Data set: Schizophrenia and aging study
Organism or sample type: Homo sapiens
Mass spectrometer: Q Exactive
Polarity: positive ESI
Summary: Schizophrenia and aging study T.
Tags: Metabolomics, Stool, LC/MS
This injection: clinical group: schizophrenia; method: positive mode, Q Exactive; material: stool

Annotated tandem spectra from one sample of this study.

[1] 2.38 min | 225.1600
73.0286/10 = C3H5O2+
85.0648/3 = C5H9O+
93.0698/3 = C7H9+
95.0491/3 = C6H7O+
95.0853/3 = C7H11+
99.0440/7 = C5H7O2+
107.0856/4 = C8H11+
109.0648/4 = C7H9O+
119.0857/5 = C9H11+
121.1012/4 = C9H13+
123.0441/3 = C7H7O2+
123.0806/11 = C8H11O+
125.0711/7 = C6H9N2O+
125.0963/3 = C8H13O+
140.0470/13
143.1066/3 = C8H15O2+
149.0963/7 = C10H13O+
155.0703/25
161.1323/3
179.1181/3 = C10H15N2O+
179.1544/3 = C11H19N2+
181.0496/23
207.1128/5
207.1384/7
207.1492/52 = C12H19N2O+
208.1527/8
209.0809/11
225.1596/100 = precursor
-> Ion C12H21N2O2+, likely [M+H]+ of C12H20N2O2; structure open.

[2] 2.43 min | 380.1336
70.0654/5
72.0810/7
81.0336/7 = C5H5O+
86.0965/7
100.0756/15
112.0759/6
116.0707/5
120.0808/5
123.0442/28 = C7H7O2+
130.0866/8
137.0601/6 = C8H9O2+
139.0393/14 = C7H7O3+
163.0389/100 = C9H7O3+
164.0422/7
165.0547/70 = C9H9O3+
166.0577/5
173.1289/4
181.0497/13 = C9H9O4+
189.0549/17 = C11H9O3+
223.0601/7 = C11H11O5+
304.1180/10 = C16H18NO5+
309.0761/15 = C18H13O5+
310.0790/5
327.0861/58 = C18H15O6+
328.0901/14
345.0971/28 = C18H17O7+
346.1000/6
364.1384/15
-> Ion C18H22NO8+, likely [M+NH4]+ of C18H18O8; structure open.

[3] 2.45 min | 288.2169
58.0656/13
62.0605/10
81.0700/40 = C6H9+
84.0808/21
85.0650/11 = C5H9O+
99.0440/15 = C5H7O2+
102.0914/90
110.0601/99
111.0636/7
123.0807/6 = C8H11O+
123.1170/83 = C9H15+
129.0550/14 = C6H9O3+
143.0945/11
145.0497/43 = C6H9O4+
163.0392/9
169.0863/9
193.1389/39
202.1077/100 = C9H16NO4+
203.1115/9
209.1540/11 = C13H21O2+
223.8220/11
231.0659/8
237.1487/6
243.1466/18
246.1128/8
272.0922/7
273.1239/9
274.1077/9
-> Ion formula C15H30NO4+; adduct and structure open.

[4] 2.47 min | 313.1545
70.0653/2 = C4H8N+
71.0494/2 = C4H7O+
72.0809/2 = C4H10N+
81.0335/2 = C5H5O+
86.0964/5 = C5H12N+
96.0442/2 = C5H6NO+
120.0808/7 = C8H10N+
121.0887/9 = C8H11N+•
126.0913/2 = C7H12NO+
146.0967/2 = C10H12N+
148.0756/3 = C9H10NO+
149.0598/2 = C9H9O2+
154.1227/6 = C9H16NO+
165.1021/2 = C9H13N2O+
166.0863/23 = C9H12NO2+
167.0896/3
215.0703/3 = C13H11O3+
219.0650/2
233.0809/2
261.0752/2
261.1118/2
267.1490/13 = C17H19N2O+
268.1525/2
269.1648/2 = C17H21N2O+
279.0858/2
296.0909/2
296.1284/3 = C18H18NO3+
313.1543/100 = precursor
-> Ion formula C18H21N2O3+; adduct and structure open. Likely class: Carboxylic acids and derivatives.

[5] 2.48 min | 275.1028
58.0656/8 = C3H8N+
81.0336/16 = C5H5O+
81.0700/8 = C6H9+
84.0808/6 = C5H10N+
85.0648/5 = C5H9O+
86.0964/5
99.0441/7 = C5H7O2+
112.0756/8 = C6H10NO+
123.1170/11
130.0865/6
135.0555/5 = C7H7N2O+
140.0708/6 = C7H10NO2+
145.0497/5 = C6H9O4+
171.1255/10
181.0859/5 = C10H13O3+
202.1077/13
205.1227/5
215.0817/92 = C12H11N2O2+
216.0884/15
223.0965/4
223.1329/8
229.0971/19 = C13H13N2O2+
241.1433/10
257.0919/97 = C14H13N2O3+
258.0761/5 = C14H12NO4+
258.0952/18
258.1701/5
275.1024/100 = precursor
-> Ion C14H15N2O4+, likely [M+H]+ of C14H14N2O4; structure open.

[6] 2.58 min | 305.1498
114.1279/2
125.0236/2
147.0917/2
154.0863/2
160.0757/100 = C10H10NO+
161.0790/11
207.1381/2
269.1281/4
287.1390/21 = C16H19N2O3+
288.1423/4
305.1491/4 = precursor
-> Ion C16H21N2O4+, likely [M+H]+ of C16H20N2O4; structure open. Likely class: Indoles and derivatives.
Structure candidates for C16H20N2O4 [M+H]+, most likely first: O=C(O)CCCCC(=O)NCCc1c[nH]c2ccc(O)cc12 (in silico) (0.20); other (0.80)

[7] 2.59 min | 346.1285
72.0811/5
86.0964/10
95.0490/3 = C6H7O+
119.0493/6 = C8H7O+
120.0809/5
123.0442/41 = C7H7O2+
136.0760/100 = C8H10NO+
137.0599/4 = C8H9O2+
137.0792/8
147.0441/5 = C9H7O2+
152.0706/3
153.0658/3
165.0547/54 = C9H9O3+
166.0581/5
182.0815/87 = C9H12NO3+
183.0851/8
186.0914/3
187.1443/10
198.0766/3
209.1174/3
215.1390/4
275.0912/17
276.0945/4
285.0758/3
300.1223/9 = C17H18NO4+
328.1178/3
329.1136/3
346.1270/11 = precursor
-> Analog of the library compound (O=C(CCc1ccccc1)NC(Cc1ccc(O)cc1)C(=O)O); mass difference +31.9898, +O2. Ion C18H20NO6+, neutral C18H19NO6. The link is tentative.

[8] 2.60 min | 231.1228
55.0548/28 = C4H7+
57.0340/12 = C3H5O+
67.0546/11 = C5H7+
69.0702/17 = C5H9+
72.0810/16
79.0544/16 = C6H7+
83.0492/12 = C5H7O+
83.0857/100 = C6H11+
86.0966/15
93.0700/21 = C7H9+
95.0855/15 = C7H11+
105.0701/14 = C8H9+
107.0856/16 = C8H11+
111.0806/51 = C7H11O+
121.1013/64 = C9H13+
129.0911/13 = C7H13O2+
131.0858/21 = C10H11+
133.1013/10 = C10H13+
135.1171/46 = C10H15+
139.1121/23 = C9H15O+
149.0962/46 = C10H13O+
157.0862/28 = C8H13O3+
167.1067/47 = C10H15O2+
175.0966/66 = C8H15O4+
185.1177/12 = C10H17O3+
195.1019/16 = C11H15O3+
213.1123/47 = C11H17O4+
231.1227/54 = precursor
-> Ion C11H19O5+; neutral C11H18O5, RDBE 3; structure open.

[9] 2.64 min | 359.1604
55.0547/8 = C4H7+
70.0654/29 = C4H8N+
72.0810/35 = C4H10N+
81.0336/12 = C5H5O+
84.0808/7 = C5H10N+
86.0964/19 = C5H12N+
96.0444/100 = C5H6NO+
98.0600/28 = C5H8NO+
116.0707/76 = C5H10NO2+
120.0810/32 = C8H10N+
121.0650/91 = C8H9O+
122.0683/11
128.0708/6 = C6H10NO2+
147.0445/15 = C9H7O2+
149.0712/7 = C8H9N2O+
168.1021/11 = C9H14NO2+
184.1083/66
185.1120/8
217.1334/13 = C13H17N2O+
236.1284/20 = C13H18NO3+
245.1284/20 = C14H17N2O2+
264.1230/12 = C14H18NO4+
286.1550/12
307.0606/8
331.1768/19
341.1600/10
342.1340/7 = C19H20NO5+
359.1606/72 = precursor
-> Tentative composition C19H23N2O5+. This ion alone may not settle the call.

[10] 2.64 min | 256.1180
81.0700/7 = C6H9+
83.0492/4 = C5H7O+
86.0965/4
95.0856/7 = C7H11+
97.0649/4
99.0441/11 = C5H7O2+
102.0912/4
109.0649/6 = C7H9O+
111.0806/8 = C7H11O+
113.0597/5 = C6H9O2+
123.0806/4
135.0805/4
137.0964/6 = C9H13O+
149.0962/4 = C10H13O+
153.0912/4
164.1073/6 = C10H14NO+
175.0756/29 = C11H11O2+
176.0791/5
179.1069/4
193.0864/6 = C11H13O3+
203.0706/100 = C12H11O3+
204.0741/13
210.1128/11 = C11H16NO3+
221.0807/19 = C12H13O4+
238.1075/4
238.1435/7
239.0918/4 = C12H15O5+
242.0573/24
-> Ion C12H18NO5+, likely [M+NH4]+ of C12H14O5; structure open.

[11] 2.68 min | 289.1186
81.0336/4 = C5H5O+
81.0700/3 = C6H9+
85.0648/2 = C5H9O+
95.0855/2
99.0440/3 = C5H7O2+
101.0597/2
102.0913/3 = C5H12NO+
123.0805/2 = C8H11O+
125.0963/2
127.0756/2 = C7H11O2+
135.0919/3 = C8H11N2+
137.0236/2
161.0708/2
169.0861/2
202.1079/3
209.1539/9
227.1642/3
229.0971/55 = C13H13N2O2+
230.0813/2 = C13H12NO3+
230.1053/21 = C13H14N2O2+•
231.1089/3
243.1126/10 = C14H15N2O2+
244.0970/3 = C14H14NO3+
244.1175/2
271.1075/46 = C15H15N2O3+
272.0917/3 = C15H14NO4+
272.1108/9
289.1182/100 = precursor
-> Ion C15H17N2O4+, likely [M+H]+ of C15H16N2O4; structure open.

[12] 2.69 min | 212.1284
55.0547/5 = C4H7+
67.0545/8 = C5H7+
83.0856/7 = C6H11+
85.0649/11 = C5H9O+
88.0758/13 = C4H10NO+
93.0700/8 = C7H9+
97.0648/6 = C6H9O+
99.0441/14 = C5H7O2+
105.0701/5 = C8H9+
107.0856/6 = C8H11+
109.0651/11 = C7H9O+
119.0857/7 = C9H11+
121.1015/5 = C9H13+
124.0760/5 = C7H10NO+
125.0963/6 = C8H13O+
126.0915/15 = C7H12NO+
133.1015/11 = C10H13+
135.1171/7 = C10H15+
137.0963/7 = C9H13O+
149.0599/6 = C9H9O2+
149.0960/8 = C10H13O+
151.1118/6 = C10H15O+
153.0912/16 = C9H13O2+
166.0862/5 = C9H12NO2+
166.1228/61 = C10H16NO+
177.0910/6 = C11H13O2+
194.1178/11 = C11H16NO2+
212.1284/100 = precursor
-> Ion formula C11H18NO3+; adduct and structure open.

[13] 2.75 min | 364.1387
70.0655/4
81.0337/5 = C5H5O+
86.0966/5
107.0492/37 = C7H7O+
120.0811/5
137.0239/8 = C7H5O3+
139.0392/28 = C7H7O3+
149.0599/55 = C9H9O2+
150.0633/5
152.0707/6 = C8H10NO2+
163.0389/77 = C9H7O3+
164.0425/5
166.0868/8 = C9H12NO2+
167.0704/4
175.0391/10 = C10H7O3+
181.0498/22 = C9H9O4+
189.0553/6 = C11H9O3+
194.0815/10 = C10H12NO3+
218.0532/6
251.0702/17 = C16H11O3+
252.0737/4
269.0808/19 = C16H13O4+
293.0811/5 = C18H13O4+
311.0913/54 = C18H15O5+
312.0937/9
314.0750/7
329.1019/100 = C18H17O6+
330.1056/27
-> Ion C18H22NO7+, likely [M+NH4]+ of C18H18O7; structure open.

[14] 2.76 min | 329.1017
70.0654/5
71.0494/4
86.0965/6
95.0856/4
99.0441/6 = C5H7O2+
107.0492/71 = C7H7O+
108.0524/4
125.0964/4
127.0755/6 = C7H11O2+
137.0238/9 = C7H5O3+
139.0393/39 = C7H7O3+
149.0599/53 = C9H9O2+
150.0631/6
163.0390/100 = C9H7O3+
164.0423/10
170.1178/4
175.0393/21 = C10H7O3+
181.0499/20 = C9H9O4+
209.1177/4
229.0975/5
251.0702/27 = C16H11O3+
252.0737/5
269.0809/21 = C16H13O4+
270.0841/4
277.1438/4
311.0913/35 = C18H15O5+
312.0951/5
329.1016/38 = precursor
-> Ion formula C18H17O6+; adduct and structure open.

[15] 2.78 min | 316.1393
70.0654/6
71.0494/100 = C4H7O+
72.0527/5
81.0336/6 = C5H5O+
86.0964/7
87.0442/5 = C4H7O2+
89.0597/11 = C4H9O2+
95.0492/4 = C6H7O+
98.0964/18
99.0440/18 = C5H7O2+
101.0598/4 = C5H9O2+
103.0390/4 = C4H7O3+
111.0442/4 = C6H7O2+
117.0547/18 = C5H9O3+
123.0442/32 = C7H7O2+
133.0861/6 = C6H13O3+
137.0599/13 = C8H9O2+
165.0547/76 = C9H9O3+
166.0581/7
167.0340/5 = C8H7O4+
183.1019/6 = C10H15O3+
235.0966/24 = C13H15O4+
252.1228/4 = C13H18NO4+
265.1437/12
281.1020/43 = C14H17O6+
281.1382/4
282.1054/8
298.1068/4
-> Ion C14H22NO7+, likely [M+NH4]+ of C14H18O7; structure open.

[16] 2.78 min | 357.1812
69.0701/14 = C5H9+
70.0654/4 = C4H8N+
81.0336/2
86.0965/9 = C5H12N+
96.0444/100 = C5H6NO+
97.0478/6
97.0648/5 = C6H9O+
115.0503/3
120.0809/54 = C8H10N+
121.0842/6
146.0602/26 = C9H8NO+
147.0636/4
166.0863/22 = C9H12NO2+
167.0896/2
183.1127/3
192.0656/3
216.1387/3
357.1807/76 = precursor
-> Ion C20H25N2O4+, likely [M+H]+ of C20H24N2O4; structure open. Likely class: Carboxylic acids and derivatives.

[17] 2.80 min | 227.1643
69.0338/6
69.0702/5 = C5H9+
71.0494/19 = C4H7O+
85.0649/7 = C5H9O+
93.0699/10 = C7H9+
95.0855/10 = C7H11+
97.0648/6 = C6H9O+
99.0441/20 = C5H7O2+
99.0804/21
107.0856/12 = C8H11+
109.1013/100 = C8H13+
110.1046/9
119.0857/6 = C9H11+
121.1013/13 = C9H13+
123.0806/32 = C8H11O+
123.1169/8 = C9H15+
125.0963/7
127.0756/10 = C7H11O2+
127.1119/27 = C8H15O+
133.1014/14 = C10H13+
149.1326/12 = C11H17+
151.1118/57 = C10H15O+
152.1151/8
167.1431/6 = C11H19O+
169.1223/10 = C10H17O2+
173.1326/13 = C13H17+
191.1433/14 = C13H19O+
209.1538/27 = C13H21O2+
-> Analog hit: 7-methylidene-10-oxo-4-propan-2-ylundec-5-enoic acid | C=C(C=CC(CCC(=O)O)C(C)C)CCC(C)=O | [M+H]+ | delta -26.0157 | -C2H2. That gives C13H22O3 ([M+H]+). The scaffold is a hypothesis.

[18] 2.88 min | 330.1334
70.0654/14 = C4H8N+
72.0811/15 = C4H10N+
81.0336/14 = C5H5O+
86.0965/16 = C5H12N+
95.0491/20 = C6H7O+
98.0601/16 = C5H8NO+
99.0442/15 = C5H7O2+
107.0492/41 = C7H7O+
109.0649/14 = C7H9O+
109.1012/14 = C8H13+
123.0443/18 = C7H7O2+
123.0806/16 = C8H11O+
127.0756/19 = C7H11O2+
136.0760/100 = C8H10NO+
137.0600/21 = C8H9O2+
149.0598/22 = C9H9O2+
151.0755/18 = C9H11O2+
163.0389/25 = C9H7O3+
165.0549/48 = C9H9O3+
182.0815/64 = C9H12NO3+
184.0428/13
209.1176/15 = C12H17O3+
251.1639/14
284.1284/14 = C17H18NO3+
312.1224/13 = C18H18NO4+
314.1018/15 = C17H16NO5+
314.1384/13
330.1328/38 = precursor
-> Ion C18H20NO5+, likely [M+H]+ of C18H19NO5; structure open. Likely class: Carboxylic acids and derivatives.
Structure candidates for C18H19NO5 [M+H]+, most likely first: O=C(CCc1ccc(O)cc1)NC(Cc1ccc(O)cc1)C(=O)O (in silico) (0.19); other (0.81)

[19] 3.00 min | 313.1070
119.0493/6 = C8H7O+
121.0285/13 = C7H5O2+
147.0442/90 = C9H7O2+
148.0474/10
149.0598/61 = C9H9O2+
150.0631/7
173.0598/5 = C11H9O2+
201.0549/4
211.0754/11 = C14H11O2+
219.0651/5 = C12H11O4+
225.0910/3
249.0909/7 = C17H13O2+
253.0858/31 = C16H13O3+
254.0892/6
267.1013/10 = C17H15O3+
271.0963/6 = C16H15O4+
277.0857/58 = C18H13O3+
278.0892/11
295.0963/100 = C18H15O4+
296.0998/23
313.1060/7 = precursor
-> Ion formula C18H17O5+; adduct and structure open.

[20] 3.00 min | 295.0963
81.0335/3
86.0963/2
121.0285/24 = C7H5O2+
136.0759/4
147.0440/4
173.0597/3
191.1066/2
211.0755/29 = C14H11O2+
212.0790/4
221.0956/3
225.0908/3
231.0803/2
235.0752/3
249.0909/14 = C17H13O2+
250.0942/3
250.1439/2
253.0858/52 = C16H13O3+
254.0891/10
267.1015/17 = C17H15O3+
268.1048/3
271.0962/4
277.0857/98 = C18H13O3+
278.0892/21
295.0963/100 = precursor
-> Ion formula C18H15O4+; adduct and structure open.

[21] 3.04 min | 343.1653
55.0547/3
83.0493/5 = C5H7O+
86.0964/3 = C5H12N+
96.0444/75 = C5H6NO+
97.0478/5
120.0809/32 = C8H10N+
121.0843/2
137.0599/2
139.0392/2
143.0856/2
146.0602/29 = C9H8NO+
147.0636/3
150.0915/2
164.0704/5 = C9H10NO2+
166.0863/14 = C9H12NO2+
192.0656/6 = C10H10NO3+
202.1231/2
297.1598/2
343.1651/100 = precursor
-> Ion C19H23N2O4+, likely [M+H]+ of C19H22N2O4; structure open. Likely class: Carboxylic acids and derivatives.

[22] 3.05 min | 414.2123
70.0653/11
81.0700/15 = C6H9+
86.0965/19
89.0597/15 = C4H9O2+
95.0855/11 = C7H11+
99.0439/10 = C5H7O2+
116.0708/10
121.1014/12 = C9H13+
137.0600/18 = C8H9O2+
149.0964/9 = C10H13O+
213.1639/9 = C16H21+
215.1794/30 = C16H23+
227.0589/28 = C13H9NO3+•
227.2117/12
245.0697/75
259.1695/43 = C17H23O2+
260.1724/9
261.1852/9 = C17H25O2+
263.0802/30
287.1639/100 = C18H23O3+
288.1671/25
305.1743/28 = C18H25O4+
333.1692/43 = C19H25O5+
334.1730/14
361.1645/96 = C20H25O6+
362.1679/18
379.1753/58 = C20H27O7+
380.1785/18
-> Ion formula C20H32NO8+; adduct and structure open.
